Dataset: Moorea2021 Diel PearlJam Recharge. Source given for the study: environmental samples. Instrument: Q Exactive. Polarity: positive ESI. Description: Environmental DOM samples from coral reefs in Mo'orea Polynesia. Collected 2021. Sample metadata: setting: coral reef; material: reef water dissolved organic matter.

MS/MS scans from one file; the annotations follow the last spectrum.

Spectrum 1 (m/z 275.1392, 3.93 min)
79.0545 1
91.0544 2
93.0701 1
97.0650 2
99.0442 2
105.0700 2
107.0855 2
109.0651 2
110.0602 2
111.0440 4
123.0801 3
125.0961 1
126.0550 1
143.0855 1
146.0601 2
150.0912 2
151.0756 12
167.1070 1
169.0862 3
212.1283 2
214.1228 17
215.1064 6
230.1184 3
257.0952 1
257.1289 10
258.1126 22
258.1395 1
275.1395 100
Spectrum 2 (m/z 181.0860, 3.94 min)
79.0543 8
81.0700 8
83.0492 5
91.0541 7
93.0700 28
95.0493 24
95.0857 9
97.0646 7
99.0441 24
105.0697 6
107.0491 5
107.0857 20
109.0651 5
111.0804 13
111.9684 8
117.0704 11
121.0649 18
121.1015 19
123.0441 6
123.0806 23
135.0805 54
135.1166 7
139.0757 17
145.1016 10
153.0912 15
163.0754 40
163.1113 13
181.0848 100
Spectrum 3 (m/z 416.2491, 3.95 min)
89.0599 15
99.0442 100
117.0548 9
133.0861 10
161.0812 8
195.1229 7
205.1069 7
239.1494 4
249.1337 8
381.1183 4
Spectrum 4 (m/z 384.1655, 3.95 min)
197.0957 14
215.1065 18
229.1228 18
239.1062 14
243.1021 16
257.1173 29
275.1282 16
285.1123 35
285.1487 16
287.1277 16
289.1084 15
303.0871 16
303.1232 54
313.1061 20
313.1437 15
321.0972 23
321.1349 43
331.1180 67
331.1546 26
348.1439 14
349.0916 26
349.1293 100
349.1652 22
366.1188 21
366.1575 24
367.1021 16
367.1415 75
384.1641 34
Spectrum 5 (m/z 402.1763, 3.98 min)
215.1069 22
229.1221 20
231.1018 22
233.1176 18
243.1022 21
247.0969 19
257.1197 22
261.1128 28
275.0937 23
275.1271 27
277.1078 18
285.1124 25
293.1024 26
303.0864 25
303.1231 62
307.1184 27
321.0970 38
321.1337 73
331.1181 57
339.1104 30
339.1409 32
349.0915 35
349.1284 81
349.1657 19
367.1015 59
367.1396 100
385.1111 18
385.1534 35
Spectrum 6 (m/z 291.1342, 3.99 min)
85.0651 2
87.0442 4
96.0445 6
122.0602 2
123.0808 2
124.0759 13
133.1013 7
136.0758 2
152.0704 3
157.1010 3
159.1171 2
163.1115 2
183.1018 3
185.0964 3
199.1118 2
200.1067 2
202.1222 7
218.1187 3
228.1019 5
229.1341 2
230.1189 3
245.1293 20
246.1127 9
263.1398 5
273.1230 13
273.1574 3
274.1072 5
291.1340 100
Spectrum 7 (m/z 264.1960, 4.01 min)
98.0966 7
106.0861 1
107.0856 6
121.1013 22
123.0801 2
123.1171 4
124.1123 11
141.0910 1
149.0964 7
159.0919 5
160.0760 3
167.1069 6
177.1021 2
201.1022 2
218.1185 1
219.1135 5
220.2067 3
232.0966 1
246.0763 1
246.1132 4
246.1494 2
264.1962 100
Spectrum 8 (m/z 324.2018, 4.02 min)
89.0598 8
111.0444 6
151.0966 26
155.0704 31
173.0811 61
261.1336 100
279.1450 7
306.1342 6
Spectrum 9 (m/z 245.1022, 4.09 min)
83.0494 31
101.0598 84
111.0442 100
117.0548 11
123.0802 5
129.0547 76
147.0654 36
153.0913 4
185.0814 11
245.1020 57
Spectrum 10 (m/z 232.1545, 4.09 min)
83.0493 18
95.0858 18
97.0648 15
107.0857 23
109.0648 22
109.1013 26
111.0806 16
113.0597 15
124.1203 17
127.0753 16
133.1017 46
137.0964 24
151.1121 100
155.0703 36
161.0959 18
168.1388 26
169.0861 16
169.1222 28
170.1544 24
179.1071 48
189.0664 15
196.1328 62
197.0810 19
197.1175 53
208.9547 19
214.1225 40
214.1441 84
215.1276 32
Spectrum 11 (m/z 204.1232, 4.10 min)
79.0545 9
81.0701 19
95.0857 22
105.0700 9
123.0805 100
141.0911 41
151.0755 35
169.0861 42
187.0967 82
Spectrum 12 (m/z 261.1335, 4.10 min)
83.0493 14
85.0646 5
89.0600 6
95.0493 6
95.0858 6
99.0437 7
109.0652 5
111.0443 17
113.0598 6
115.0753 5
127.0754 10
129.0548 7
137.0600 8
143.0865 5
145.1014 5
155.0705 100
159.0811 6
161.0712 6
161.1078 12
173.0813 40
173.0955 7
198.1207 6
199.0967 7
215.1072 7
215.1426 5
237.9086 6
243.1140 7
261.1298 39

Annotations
1 (275.1392): Composition C15H19N2O3+; not identified further. Confidence 0.98.
Fragment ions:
275.1395 = C15H19N2O3+ precursor
258.1126 = C15H16NO3+ (loss of NH3)
257.1289 = C15H17N2O2+ (loss of H2O)
230.1184 = C14H16NO2+ (loss of CH3NO)
215.1064 = C14H15O2+ (loss of CH4N2O)
214.1228 = C14H16NO+ (loss of CH3NO2)
169.0862 = C9H13O3+
167.1070 = C10H15O2+
151.0756 = C9H11O2+
150.0912 = C9H12NO+
146.0601 = C9H8NO+
143.0855 = C11H11+
126.0550 = C6H8NO2+
125.0961 = C8H13O+
123.0801 = C8H11O+
111.0440 = C6H7O2+
110.0602 = C6H8NO+
109.0651 = C7H9O+
107.0855 = C8H11+
105.0700 = C8H9+
99.0442 = C5H7O2+
97.0650 = C6H9O+
93.0701 = C7H9+
91.0544 = C7H7+
79.0545 = C6H7+
2 (181.0860): Composition C10H13O3+; not identified further. May be an in-source fragment.
Fragment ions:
181.0848 = C10H13O3+ precursor
163.0754 = C10H11O2+ (loss of H2O)
153.0912 = C9H13O2+ (loss of CO)
139.0757 = C8H11O2+ (loss of C2H2O)
135.0805 = C9H11O+ (loss of CH2O2)
123.0806 = C8H11O+ (loss of C2H2O2)
123.0441 = C7H7O2+ (loss of C3H6O)
121.0649 = C8H9O+ (loss of C2H4O2)
117.0704 = C9H9+ (loss of CH2O2 + H2O)
111.0804 = C7H11O+ (loss of C3H2O2)
109.0651 = C7H9O+ (loss of C3H4O2)
107.0857 = C8H11+ (loss of C2H2O3)
107.0491 = C7H7O+ (loss of C3H6O2)
105.0697 = C8H9+ (loss of C2H4O3)
99.0441 = C5H7O2+ (loss of C5H6O)
97.0646 = C6H9O+ (loss of C4H4O2)
95.0857 = C7H11+ (loss of C3H2O3)
95.0493 = C6H7O+ (loss of C4H6O2)
93.0700 = C7H9+ (loss of C3H4O3)
91.0541 = C7H7+ (loss of C3H6O3)
83.0492 = C5H7O+ (loss of C5H6O2)
81.0700 = C6H9+
79.0543 = C6H7+
3 (416.2491): Ion C17H38NO10+, likely [M+NH4]+ of C17H34O10; structure open.
Fragment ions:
239.1494 = C10H23O6+
205.1069 = C9H17O5+
195.1229 = C8H19O5+
161.0812 = C7H13O4+
133.0861 = C6H13O3+
117.0548 = C5H9O3+
99.0442 = C5H7O2+
89.0599 = C4H9O2+
4 (384.1655): Ion C18H26NO8+, likely [M+NH4]+ of C18H22O8; structure open.
Fragment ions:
384.1641 = C18H26NO8+ precursor
349.1293 = C18H21O7+ (loss of H2O + NH3)
348.1439 = C18H22NO6+ (loss of 2 H2O)
331.1180 = C18H19O6+ (loss of 2 H2O + NH3)
321.1349 = C17H21O6+ (loss of CH5NO2)
321.0972 = C16H17O7+ (loss of C2H9NO)
313.1061 = C18H17O5+ (loss of H9NO3)
303.1232 = C17H19O5+ (loss of CH7NO3)
303.0871 = C16H15O6+ (loss of C2H11NO2)
289.1084 = C16H17O5+ (loss of C2H9NO3)
287.1277 = C17H19O4+ (loss of CH7NO4)
285.1123 = C17H17O4+ (loss of CH9NO4)
275.1282 = C16H19O4+
257.1173 = C16H17O3+
243.1021 = C15H15O3+
239.1062 = C16H15O2+
229.1228 = C15H17O2+
215.1065 = C14H15O2+
197.0957 = C14H13O+
5 (402.1763): Ion C18H28NO9+, likely [M+NH4]+ of C18H24O9; structure open. Confidence 0.99.
Fragment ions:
367.1396 = C18H23O8+ (loss of H2O + NH3)
349.1284 = C18H21O7+ (loss of 2 H2O + NH3)
331.1181 = C18H19O6+ (loss of H9NO3)
321.1337 = C17H21O6+ (loss of CH7NO3)
321.0970 = C16H17O7+ (loss of C2H11NO2)
307.1184 = C16H19O6+ (loss of C2H9NO3)
303.1231 = C17H19O5+ (loss of CH9NO4)
303.0864 = C16H15O6+ (loss of C2H13NO3)
293.1024 = C15H17O6+
285.1124 = C17H17O4+
277.1078 = C15H17O5+
275.1271 = C16H19O4+
261.1128 = C15H17O4+
243.1022 = C15H15O3+
233.1176 = C14H17O3+
229.1221 = C15H17O2+
215.1069 = C14H15O2+
6 (291.1342): Composition C15H19N2O4+; not identified further. Confidence 0.99.
Fragment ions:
291.1340 = C15H19N2O4+ precursor
274.1072 = C15H16NO4+ (loss of NH3)
273.1230 = C15H17N2O3+ (loss of H2O)
263.1398 = C14H19N2O3+ (loss of CO)
246.1127 = C14H16NO3+ (loss of CH3NO)
245.1293 = C14H17N2O2+ (loss of CH2O2)
229.1341 = C14H17N2O+ (loss of CH2O3)
228.1019 = C14H14NO2+ (loss of CH5NO2)
218.1187 = C13H16NO2+ (loss of C2H3NO2)
202.1222 = C13H16NO+ (loss of C2H3NO3)
200.1067 = C13H14NO+ (loss of C2H5NO3)
199.1118 = C14H15O+ (loss of CH4N2O3)
185.0964 = C13H13O+
183.1018 = C10H15O3+
163.1115 = C11H15O+
159.1171 = C12H15+
157.1010 = C12H13+
152.0704 = C8H10NO2+
136.0758 = C8H10NO+
133.1013 = C10H13+
124.0759 = C7H10NO+
123.0808 = C8H11O+
122.0602 = C7H8NO+
96.0445 = C5H6NO+
87.0442 = C4H7O2+
85.0651 = C5H9O+
7 (264.1960): Composition C16H26NO2+; not identified further. Confidence 1.00.
Fragment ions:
264.1962 = C16H26NO2+ precursor
220.2067 = C15H26N+ (loss of CO2)
167.1069 = C10H15O2+ (loss of C6H11N)
149.0964 = C10H13O+
141.0910 = C8H13O2+
124.1123 = C8H14N+
123.1171 = C9H15+
123.0801 = C8H11O+
121.1013 = C9H13+
107.0856 = C8H11+
106.0861 = C4H12NO2+
98.0966 = C6H12N+
8 (324.2018): Ion C14H30NO7+, likely [M+NH4]+ of C14H26O7; structure open. Confidence 0.96.
Structure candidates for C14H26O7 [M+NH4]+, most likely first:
0.14 6-[2-[2-(2-ethoxyethoxy)ethoxy]ethoxy]-6-oxohexanoic acid, CCOCCOCCOCCOC(=O)CCCCC(=O)O
0.05 CCOC(=O)CCCCC(=O)OCCOCCOCCO (in silico)
0.81 not listed
Fragment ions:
279.1450 = C12H23O7+ (loss of C2H7N)
261.1336 = C12H21O6+ (loss of C2H9NO)
173.0811 = C8H13O4+
155.0704 = C8H11O3+
151.0966 = C6H15O4+
111.0444 = C6H7O2+
89.0598 = C4H9O2+
9 (245.1022): Ion C11H17O6+, likely [M+H]+ of C11H16O6; structure open.
Fragment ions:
245.1020 = C11H17O6+ precursor
185.0814 = C9H13O4+ (loss of C2H4O2)
153.0913 = C9H13O2+ (loss of C2H4O4)
147.0654 = C6H11O4+ (loss of C5H6O2)
129.0547 = C6H9O3+
123.0802 = C8H11O+
117.0548 = C5H9O3+
111.0442 = C6H7O2+
101.0598 = C5H9O2+
83.0494 = C5H7O+
10 (232.1545): Composition C11H22NO4+; not identified further. Confidence 1.00.
Fragment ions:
215.1276 = C11H19O4+ (loss of NH3)
214.1441 = C11H20NO3+ (loss of H2O)
197.1175 = C11H17O3+ (loss of H2O + NH3)
196.1328 = C11H18NO2+ (loss of 2 H2O)
179.1071 = C11H15O2+ (loss of 2 H2O + NH3)
170.1544 = C10H20NO+ (loss of CH2O3)
169.1222 = C10H17O2+ (loss of CH5NO2)
169.0861 = C9H13O3+ (loss of C2H9NO)
168.1388 = C10H18NO+ (loss of CH2O2 + H2O)
161.0959 = C11H13O+ (loss of H9NO3)
155.0703 = C8H11O3+ (loss of C3H11NO)
151.1121 = C10H15O+ (loss of CH7NO3)
137.0964 = C9H13O+ (loss of C2H9NO3)
133.1017 = C10H13+ (loss of CH9NO4)
127.0753 = C7H11O2+
113.0597 = C6H9O2+
111.0806 = C7H11O+
109.1013 = C8H13+
109.0648 = C7H9O+
107.0857 = C8H11+
97.0648 = C6H9O+
95.0858 = C7H11+
83.0493 = C5H7O+
11 (204.1232): Composition C9H18NO4+; not identified further.
Fragment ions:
187.0967 = C9H15O4+ (loss of NH3)
169.0861 = C9H13O3+ (loss of H2O + NH3)
151.0755 = C9H11O2+ (loss of 2 H2O + NH3)
141.0911 = C8H13O2+ (loss of CH5NO2)
123.0805 = C8H11O+ (loss of CH7NO3)
105.0700 = C8H9+ (loss of CH9NO4)
95.0857 = C7H11+
81.0701 = C6H9+
79.0545 = C6H7+
12 (261.1335): Composition C12H21O6+; not identified further. Confidence 0.99.
Fragment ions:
199.0967 = C10H15O4+ (loss of C2H6O2)
173.0813 = C8H13O4+ (loss of C4H8O2)
159.0811 = C11H11O+
155.0705 = C8H11O3+
145.1014 = C11H13+
143.0865 = C11H11+
137.0600 = C8H9O2+
129.0548 = C6H9O3+
127.0754 = C7H11O2+
115.0753 = C6H11O2+
113.0598 = C6H9O2+
111.0443 = C6H7O2+
109.0652 = C7H9O+
99.0437 = C5H7O2+
95.0858 = C7H11+
95.0493 = C6H7O+
89.0600 = C4H9O2+
85.0646 = C5H9O+
83.0493 = C5H7O+
